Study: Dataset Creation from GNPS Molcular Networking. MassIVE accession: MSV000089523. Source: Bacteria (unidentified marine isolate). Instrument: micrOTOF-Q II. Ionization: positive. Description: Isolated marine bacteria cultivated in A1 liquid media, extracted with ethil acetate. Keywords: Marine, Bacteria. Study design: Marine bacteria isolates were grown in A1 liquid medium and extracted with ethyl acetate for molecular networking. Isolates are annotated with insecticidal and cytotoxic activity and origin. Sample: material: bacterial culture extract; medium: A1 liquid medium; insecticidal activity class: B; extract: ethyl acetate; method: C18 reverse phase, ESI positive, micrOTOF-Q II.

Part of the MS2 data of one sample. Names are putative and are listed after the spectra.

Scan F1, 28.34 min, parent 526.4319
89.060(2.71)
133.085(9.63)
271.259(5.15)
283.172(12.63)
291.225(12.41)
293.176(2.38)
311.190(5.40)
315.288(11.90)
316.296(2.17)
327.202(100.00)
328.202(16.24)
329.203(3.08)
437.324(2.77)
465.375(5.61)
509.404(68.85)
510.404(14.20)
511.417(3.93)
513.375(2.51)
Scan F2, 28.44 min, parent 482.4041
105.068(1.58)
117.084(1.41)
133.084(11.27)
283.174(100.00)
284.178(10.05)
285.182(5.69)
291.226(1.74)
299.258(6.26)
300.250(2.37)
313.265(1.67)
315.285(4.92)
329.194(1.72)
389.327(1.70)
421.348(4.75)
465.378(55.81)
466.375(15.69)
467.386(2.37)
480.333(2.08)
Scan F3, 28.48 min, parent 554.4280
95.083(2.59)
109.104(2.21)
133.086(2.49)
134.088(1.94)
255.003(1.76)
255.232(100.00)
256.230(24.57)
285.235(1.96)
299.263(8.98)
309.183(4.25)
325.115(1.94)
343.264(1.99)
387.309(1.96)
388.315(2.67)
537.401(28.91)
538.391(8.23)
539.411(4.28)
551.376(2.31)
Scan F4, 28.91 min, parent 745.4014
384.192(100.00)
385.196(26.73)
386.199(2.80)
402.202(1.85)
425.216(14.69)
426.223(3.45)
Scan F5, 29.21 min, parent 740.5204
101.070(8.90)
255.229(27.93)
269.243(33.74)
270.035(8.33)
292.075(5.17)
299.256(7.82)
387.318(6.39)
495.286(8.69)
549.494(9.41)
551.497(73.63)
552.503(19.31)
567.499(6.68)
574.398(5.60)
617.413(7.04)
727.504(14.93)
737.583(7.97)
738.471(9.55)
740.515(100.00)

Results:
F1 (526.4319): Ion C27H60NO8+, likely [M+NH4]+ of C27H56O8; structure open.
Possible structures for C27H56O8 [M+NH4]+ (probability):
  CCCCCCCCCCCCCOCCOCCOCCOCCOCCOCCOCCO 10%
  CCCCCCCCCCCC(C)OCCOCCOCCOCCOCCOCCOCCO (in silico) 7%
  CC(C)CCCCCCCCCCOCCOCCOCCOCCOCCOCCOCCO 6%
  CCCCCCCC(CCCCC)OCCOCCOCCOCCOCCOCCOCCO 4%
  none of these 73%
Fragment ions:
  509.404: C27H57O8+ loss of NH3
  465.375: C25H53O7+ loss of C2H7NO
  327.202: C14H31O8+ loss of C13H29N
  283.172: C12H27O7+
  271.259: C17H35O2+
F2 (482.4041): Ion C25H56NO7+, likely [M+NH4]+ of C25H52O7; structure open. Likely class: Organooxygen compounds.
Possible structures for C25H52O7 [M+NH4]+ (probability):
  CCCCCCCCCCCCCOCCOCCOCCOCCOCCOCCO 30%
  CCCCCCCCCCCC(C)OCCOCCOCCOCCOCCOCCO (in silico) 6%
  CCCCCCC(CCCCC)COCCOCCOCCOCCOCCOCCO 3%
  none of these 61%
Fragment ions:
  466.375: C24H52NO7+ loss of CH4
  465.378: C25H53O7+ loss of NH3
  421.348: C23H49O6+ loss of C2H7NO
  283.174: C12H27O7+ loss of C13H29N
F3 (554.4280): Ion C28H60NO9+, likely [M+NH4]+ of C28H56O9; structure open. (p = 0.95).
Possible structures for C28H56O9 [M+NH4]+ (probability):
  CCCCCCCCCCCCCC(=O)OCCOCCOCCOCCOCCOCCOCCO 50%
  none of these 50%
Fragment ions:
  538.391: C27H56NO9+ loss of CH4
  537.401: C28H57O9+ loss of NH3
  255.232: C16H31O2+
F4 (745.4014): Ion formula C48H54N2NaO4+; adduct and structure open. (p = 0.92)
F5 (740.5204): No annotation.
